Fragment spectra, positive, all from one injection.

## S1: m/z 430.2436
(67.0546) 5 C5H7+, (69.0702) 10 C5H9+, (81.0701) 58 C6H9+, (83.0495) 7 C5H7O+, (83.0856) 7 C6H11+, (85.0284) 5 C4H5O2+, (93.0698) 6 C7H9+, (95.0856) 52 C7H11+, (97.1013) 7 C7H13+, (107.0855) 14 C8H11+, (109.1013) 47 C8H13+, (121.1012) 34 C9H13+, (123.1168) 9 C9H15+, (135.1168) 36 C10H15+, (137.0961) 16 C9H13O+, (137.1325) 47 C10H17+, (145.1013) 6 C11H13+, (149.1323) 6 C11H17+, (155.1068) 17 C9H15O2+, (159.1168) 5 C12H15+, (163.1116) 7 C11H15O+, (177.1636) 8 C13H21+, (181.1224) 6 C11H17O2+, (191.1794) 100 C14H23+, (192.1836) 5, (201.1638) 13 C15H21+, (219.1746) 35 C15H23O+, (237.1853) 9 C15H25O2+
Assignment: Ion C21H36NO8+, likely [M+NH4]+ of C21H32O8; structure open. tR 285 s.

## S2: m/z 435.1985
(170.1777) 2, (181.0109) 13 C6H6NaO5+, (199.0214) 63 C6H8NaO6+, (201.8299) 3, (218.2027) 3, (259.1669) 100 C15H24NaO2+, (260.1697) 5, (399.1217) 4, (417.1319) 16, (435.1932) 17
Assignment: Ion C21H32NaO8+, likely [M+Na]+ of C21H32O8; structure open. tR 286 s.

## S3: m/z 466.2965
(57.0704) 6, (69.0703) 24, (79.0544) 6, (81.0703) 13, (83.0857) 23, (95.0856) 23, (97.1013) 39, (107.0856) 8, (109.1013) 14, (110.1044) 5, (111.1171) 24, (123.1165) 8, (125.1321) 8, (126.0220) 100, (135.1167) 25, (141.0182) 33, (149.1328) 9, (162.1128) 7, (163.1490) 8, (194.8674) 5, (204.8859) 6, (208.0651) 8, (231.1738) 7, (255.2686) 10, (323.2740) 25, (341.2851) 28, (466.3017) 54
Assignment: Unassigned. tR 287 s.

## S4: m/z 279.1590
(57.0705) 11 C4H9+, (69.0702) 5 C5H9+, (80.9480) 11, (81.0701) 7 C6H9+, (85.0650) 3, (91.0542) 4, (93.0699) 5 C7H9+, (95.0856) 5 C7H11+, (105.0339) 5 C7H5O+, (107.0856) 4 C8H11+, (109.1013) 7 C8H13+, (117.0696) 4, (135.0806) 4, (144.0655) 12, (145.1021) 3, (149.0232) 25 C8H5O3+, (151.0764) 3, (161.0967) 3, (165.0910) 23 C10H13O2+, (177.0911) 7 C11H13O2+, (219.0575) 11, (219.1382) 100 C14H19O2+ (loss of C2H4O2), (220.1420) 4, (233.1546) 4, (235.1303) 4, (261.1470) 4, (261.1853) 4, (279.1580) 14 precursor
Assignment: Composition C16H23O4+; not identified further. tR 287 s.

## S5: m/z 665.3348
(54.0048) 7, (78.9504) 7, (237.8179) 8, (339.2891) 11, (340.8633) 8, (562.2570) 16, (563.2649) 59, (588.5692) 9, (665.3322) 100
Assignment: Not annotated. tR 287 s.

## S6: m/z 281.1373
(57.0341) 10 C3H5O+, (57.0703) 7 C4H9+, (61.0289) 7 C2H5O2+, (67.0546) 3, (69.0339) 46 C4H5O+, (69.0703) 4, (81.0702) 7 C6H9+, (83.0493) 10 C5H7O+, (83.0858) 9 C6H11+, (85.0286) 13 C4H5O2+, (91.0390) 8 C3H7O3+, (91.0543) 23 C7H7+, (95.0855) 7 C7H11+, (105.0335) 12 C7H5O+, (105.0700) 7 C8H9+, (107.0855) 49 C8H11+, (109.1015) 3, (111.0442) 11 C6H7O2+, (117.0699) 7 C9H9+, (119.0856) 7 C9H11+, (129.0547) 7 C6H9O3+, (129.0696) 4, (131.0857) 14 C10H11+, (133.0647) 14 C9H9O+, (135.0804) 100 C9H11O+, (147.0651) 7 C6H11O4+, (149.0960) 19 C10H13O+, (263.1652) 3
Assignment: Composition C15H21O5+; not identified further. tR 292 s.
Possible structures for C15H22O6 [M+H-H2O]+ (probability): Cc1ccc(C2OC(CO)C(O)C(C(O)CO)O2)cc1C 27% | Cc1ccc(C2OCC(O)C(C(O)C(O)CO)O2)cc1C 9% | Cc1ccc(C2OCC(O)C(C(O)C(O)CO)O2)c(C)c1 7% | something else 57%

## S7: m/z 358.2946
(57.0704) 3, (60.0813) 11 C3H10N+, (71.0859) 3, (85.0286) 100 C4H5O2+, (85.1013) 2, (144.1019) 3, (197.1900) 5 C13H25O+, (299.2209) 8 C17H31O4+ (loss of C3H9N), (358.2955) 44 precursor
Assignment: Fragments are those of a acylcarnitine. Mass fits CAR 13:0, C20H39NO4, as [M+H]+. The spectrum gives chain length, not branching or attachment site. tR 292 s.

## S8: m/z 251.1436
(57.0704) 5 C4H9+, (59.0497) 4, (79.0545) 9 C6H7+, (81.0701) 21 C6H9+, (87.0190) 4, (91.0543) 24 C7H7+, (95.0492) 2, (105.0336) 45 C7H5O+, (105.0700) 5 C8H9+, (107.0493) 6 C7H7O+, (117.0699) 17 C9H9+, (129.0699) 100 C10H9+, (130.0731) 5, (131.0856) 41 C10H11+, (135.0805) 5 C9H11O+, (139.0391) 2, (145.1012) 7 C11H13+, (147.0801) 2, (155.0857) 6 C12H11+ (loss of C6H8O), (170.0559) 4, (191.0858) 2, (195.1016) 9, (205.1017) 7 C16H13+ (loss of C2H6O), (209.1172) 13, (233.1338) 4 C18H17+ (loss of H2O), (251.1429) 14 precursor
Assignment: Composition C18H19O+; not identified further. tR 293 s.

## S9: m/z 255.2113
(67.0546) 5 C5H7+, (69.0702) 4 C5H9+, (81.0700) 28 C6H9+, (83.0857) 6 C6H11+, (91.0542) 3 C7H7+, (93.0697) 8 C7H9+, (95.0855) 10 C7H11+, (105.0701) 7 C8H9+, (107.0854) 7 C8H11+, (109.1013) 11 C8H13+, (119.0853) 6 C9H11+, (121.1011) 8 C9H13+, (123.1168) 2 C9H15+, (131.0855) 6 C10H11+, (133.1011) 9 C10H13+, (135.1171) 7 C10H15+, (145.1012) 19 C11H13+, (147.1169) 35 C11H15+, (149.1327) 3 C11H17+, (159.0811) 4, (159.1169) 43 C12H15+ (loss of C7H12), (160.1206) 3, (161.1325) 8 C12H17+ (loss of C7H10), (173.1325) 23 C13H17+ (loss of C6H10), (185.1326) 4 C14H17+ (loss of C5H10), (187.1479) 4 C14H19+ (loss of C5H8), (199.1483) 5 C15H19+ (loss of C4H8), (255.2106) 100 precursor
Assignment: Composition C19H27+; not identified further. Class: Steroids and steroid derivatives. tR 293 s.

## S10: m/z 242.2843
(57.0704) 40 C4H9+, (71.0859) 30 C5H11+, (85.1013) 18 C6H13+, (99.1170) 1, (242.2843) 100 precursor
Assignment: Composition C16H36N+; not identified further. Class: Organonitrogen compounds. tR 293 s.

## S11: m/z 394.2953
(55.0548) 3, (57.0340) 3, (60.0812) 21 C3H10N+, (67.0546) 5 C5H7+, (69.0702) 6 C5H9+, (79.0545) 4 C6H7+, (81.0701) 8 C6H9+, (83.0857) 3, (85.0285) 100 C4H5O2+, (93.0699) 10 C7H9+, (95.0856) 7 C7H11+, (107.0856) 6 C8H11+, (109.1013) 4 C8H13+, (121.1012) 8 C9H13+, (135.1168) 5 C10H15+, (144.1019) 6 C7H14NO2+, (149.1325) 2, (157.0497) 4, (191.1795) 6 C14H23+, (215.1798) 3, (394.2954) 66 precursor
Assignment: Composition C23H40NO4+; not identified further. Class: Fatty Acyls. tR 296 s.

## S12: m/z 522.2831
(55.0548) 5 C4H7+, (57.0340) 5 C3H5O+, (57.0704) 2, (67.0546) 12 C5H7+, (69.0703) 10 C5H9+, (79.0544) 4, (81.0701) 17 C6H9+, (83.0858) 8 C6H11+, (88.0394) 6 C3H6NO2+, (93.0698) 4 C7H9+, (95.0855) 17 C7H11+, (97.1011) 5 C7H13+, (107.0855) 4, (109.1013) 9 C8H13+, (119.0858) 3, (121.1013) 5 C9H13+, (123.1168) 4, (133.1014) 4 C10H13+, (147.1169) 4, (337.2734) 100 C21H37O3+, (338.2765) 7
Assignment: Composition C24H45NO9P+; not identified further. Class: Glycerophospholipids. tR 297 s.

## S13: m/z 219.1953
(55.0547) 32 C4H7+, (57.0704) 56 C4H9+, (59.0497) 3, (83.0858) 14 C6H11+, (84.0445) 7, (89.0597) 100, (90.0550) 9, (91.0542) 42, (101.0962) 31 C6H13O+, (102.0549) 4, (107.0702) 18 C4H11O3+, (131.0861) 3, (136.0758) 9, (141.0704) 3, (145.1015) 3, (145.1223) 4, (157.1012) 2, (159.1172) 9, (161.1326) 3, (163.1331) 3, (172.9520) 11, (178.0772) 3, (184.0966) 3, (189.0909) 2, (190.9634) 3, (191.0852) 4, (201.1634) 2, (204.0933) 7
Assignment: Ion C12H27O3+, likely [M+H]+ of C12H26O3; structure open. Class: Organooxygen compounds. tR 298 s.
Possible structures for C12H26O3 [M+H]+ (probability): 1-[2-(2-butoxyethoxy)ethoxy]butane, CCCCOCCOCCOCCCC 38% | something else 62%

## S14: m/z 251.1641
(59.0497) 4 C3H7O+, (79.0544) 9 C6H7+, (81.0701) 19 C6H9+, (82.0733) 2, (84.0444) 3, (87.0189) 3, (91.0541) 6 C7H7+, (93.0697) 3, (105.0334) 5 C7H5O+, (105.0700) 3, (107.0855) 3, (117.0697) 4 C9H9+, (121.1011) 2, (123.0804) 2, (129.0700) 8 C10H9+, (131.0856) 4 C10H11+, (135.0802) 14 C9H11O+, (170.0561) 3, (177.0544) 3, (179.1430) 7 C12H19O+ (loss of C3H4O2), (191.1432) 20 C13H19O+ (loss of C2H4O2), (192.1499) 4, (193.1221) 3 C12H17O2+ (loss of C3H6O), (209.1183) 16 C12H17O3+ (loss of C3H6), (209.1536) 79 C13H21O2+ (loss of C2H2O), (210.1569) 3, (219.1380) 10 C14H19O2+ (loss of CH4O), (251.1641) 100 precursor
Assignment: Composition C15H23O3+; not identified further. tR 299 s.

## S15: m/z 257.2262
(55.0547) 2 C4H7+, (67.0546) 5 C5H7+, (69.0703) 3 C5H9+, (79.0544) 4 C6H7+, (81.0700) 25 C6H9+, (83.0857) 11 C6H11+, (91.0543) 4 C7H7+, (93.0700) 37 C7H9+, (95.0856) 28 C7H11+, (105.0700) 8 C8H9+, (107.0856) 25 C8H11+, (109.1012) 16 C8H13+, (119.0856) 6 C9H11+, (121.1012) 19 C9H13+, (123.1168) 5 C9H15+, (133.1012) 8 C10H13+, (135.1168) 20 C10H15+, (147.1169) 30 C11H15+, (149.1325) 22 C11H17+, (161.1326) 33 C12H17+ (loss of C7H12), (163.1482) 13 C12H19+ (loss of C7H10), (173.1326) 2 C13H17+ (loss of C6H12), (175.1482) 27 C13H19+ (loss of C6H10), (177.1637) 3 C13H21+ (loss of C6H8), (187.1481) 4 C14H19+ (loss of C5H10), (189.1634) 4 C14H21+ (loss of C5H8), (201.1636) 10 C15H21+ (loss of C4H8), (257.2263) 100 precursor
Assignment: Composition C19H29+; not identified further. tR 300 s.
Possible structures (probability): Androstane-3,17-diol, CC12CCC3C(CCC4CC(O)CCC43C)C1CCC2O as [M+H-2H2O]+ 8% | CC12CCCC1C1CC=C3CC(O)CCC3(C)C1CC2 as [M+H-H2O]+ 8% | CC12CCCC=C1CCC1C2CCC2(C)C(O)CCC12 as [M+H-H2O]+ 8% | something else 76%

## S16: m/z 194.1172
(58.0656) 12 C3H8N+, (70.0654) 1, (89.0596) 5, (91.0543) 7 C7H7+, (93.0699) 3 C7H9+, (95.0492) 8 C6H7O+ (loss of C5H9NO), (105.0336) 16 C7H5O+ (loss of C4H11NO), (105.0695) 2 C8H9+ (loss of C3H7NO2), (107.0492) 3 C7H7O+ (loss of C4H9NO), (107.0858) 1, (111.9683) 4, (119.0489) 7 C8H7O+ (loss of C3H9NO), (120.0448) 5 C7H6NO+ (loss of C4H10O), (123.0803) 1, (129.9792) 4, (133.0646) 4 C9H9O+ (loss of C2H7NO), (133.0861) 1, (133.1012) 4 C10H13+ (loss of CH3NO2), (135.0441) 52 C8H7O2+ (loss of C3H9N), (135.0805) 3 C9H11O+ (loss of C2H5NO), (135.1165) 4 C10H15+ (loss of CHNO2), (136.0479) 1, (145.0283) 5, (149.0602) 4 C9H9O2+ (loss of C2H7N), (153.0548) 4, (167.0705) 9, (177.0547) 9, (194.1176) 100 precursor
Assignment: Composition C11H16NO2+; not identified further. tR 301 s.

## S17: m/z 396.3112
(60.0812) 19 C3H10N+, (69.0701) 9 C5H9+, (71.0858) 6 C5H11+, (81.0702) 6 C6H9+, (83.0856) 3, (85.0285) 100 C4H5O2+, (89.0598) 7, (95.0854) 6 C7H11+, (97.1013) 2, (99.0440) 16 C5H7O2+, (109.1011) 3, (119.0856) 2, (121.1014) 2, (133.0856) 3, (133.1013) 2, (217.1949) 2, (379.3127) 10, (396.3110) 59 precursor
Assignment: Composition C23H42NO4+; not identified further. Class: Fatty Acyls. tR 301 s.

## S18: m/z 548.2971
(55.0548) 5 C4H7+, (57.0340) 4 C3H5O+, (67.0546) 15 C5H7+, (69.0702) 8 C5H9+, (79.0545) 6 C6H7+, (81.0701) 24 C6H9+, (83.0856) 6 C6H11+, (88.0393) 7 C3H6NO2+, (91.0543) 6 C7H7+, (93.0699) 14 C7H9+, (95.0856) 22 C7H11+, (105.0699) 5 C8H9+, (107.0856) 7 C8H11+, (109.1011) 7 C8H13+, (119.0856) 4 C9H11+, (121.1008) 7 C9H13+, (131.0856) 2, (133.1010) 4 C10H13+, (135.1168) 5 C10H15+, (147.1171) 2, (173.0211) 2, (363.2897) 100 C23H39O3+, (364.2914) 8
Assignment: Composition C26H47NO9P+; not identified further. Class: Glycerophospholipids. tR 302 s.

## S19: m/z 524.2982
(55.0547) 4 C4H7+, (57.0340) 5 C3H5O+, (57.0704) 5 C4H9+, (67.0546) 6 C5H7+, (69.0702) 12 C5H9+, (71.0858) 3, (79.0544) 2, (81.0701) 9 C6H9+, (83.0857) 12 C6H11+, (85.1013) 2, (88.0394) 5 C3H6NO2+, (93.0699) 4 C7H9+, (95.0856) 11 C7H11+, (97.1012) 9 C7H13+, (107.0855) 4, (109.1012) 6 C8H13+, (111.1168) 4, (121.1012) 8 C9H13+, (123.1168) 2, (135.1168) 7 C10H15+, (149.1325) 4, (265.2523) 3, (339.2896) 100 C21H39O3+, (340.2929) 7, (352.2850) 3
Assignment: Composition C24H47NO9P+; not identified further. Class: Glycerophospholipids. tR 306 s.

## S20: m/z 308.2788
(57.0704) 51 C4H9+, (59.0497) 6 C3H7O+, (71.0859) 60 C5H11+, (81.0701) 4 C6H9+, (83.0857) 7 C6H11+, (85.1013) 61 C6H13+, (89.0598) 100, (91.0543) 17 C7H7+, (92.0575) 4, (95.0856) 2, (99.1168) 6 C7H15+, (105.0335) 7, (105.0697) 5 C8H9+, (107.0705) 7 C4H11O3+, (109.1011) 2, (115.0542) 2, (117.0697) 11, (118.0733) 5, (129.0700) 10, (130.0736) 4, (131.0857) 5, (133.0860) 33, (141.0701) 4, (143.0856) 6, (151.0966) 98 C6H15O4+, (205.1015) 3, (291.2527) 32 C16H35O4+ (loss of NH3)
Assignment: Ion C16H38NO4+, likely [M+NH4]+ of C16H34O4; structure open. Class: Organooxygen compounds. tR 306 s.
Possible structures for C16H34O4 [M+NH4]+ (probability): 2-[2-(2-decoxyethoxy)ethoxy]ethanol, CCCCCCCCCCOCCOCCOCCO 49% | 2-[2-[2-(8-methylnonoxy)ethoxy]ethoxy]ethanol, CC(C)CCCCCCCOCCOCCOCCO 14% | 2-[2-[2-(3-methylnonoxy)ethoxy]ethoxy]ethanol, CCCCCCC(C)CCOCCOCCOCCO 6% | 2-[2-[2-(7-methylnonoxy)ethoxy]ethoxy]ethanol, CCC(C)CCCCCCOCCOCCOCCO 4% | something else 27%

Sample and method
Source: Homo sapiens
Mass spectrometer: Q Exactive
Preparation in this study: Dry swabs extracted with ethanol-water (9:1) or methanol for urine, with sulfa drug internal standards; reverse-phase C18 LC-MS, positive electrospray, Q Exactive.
Sample metadata: clinical group: healthy; extract: methanol; material: urine; method: C18 positive ESI, Q Exactive
Data set: Amerindians UrbanizationGradient
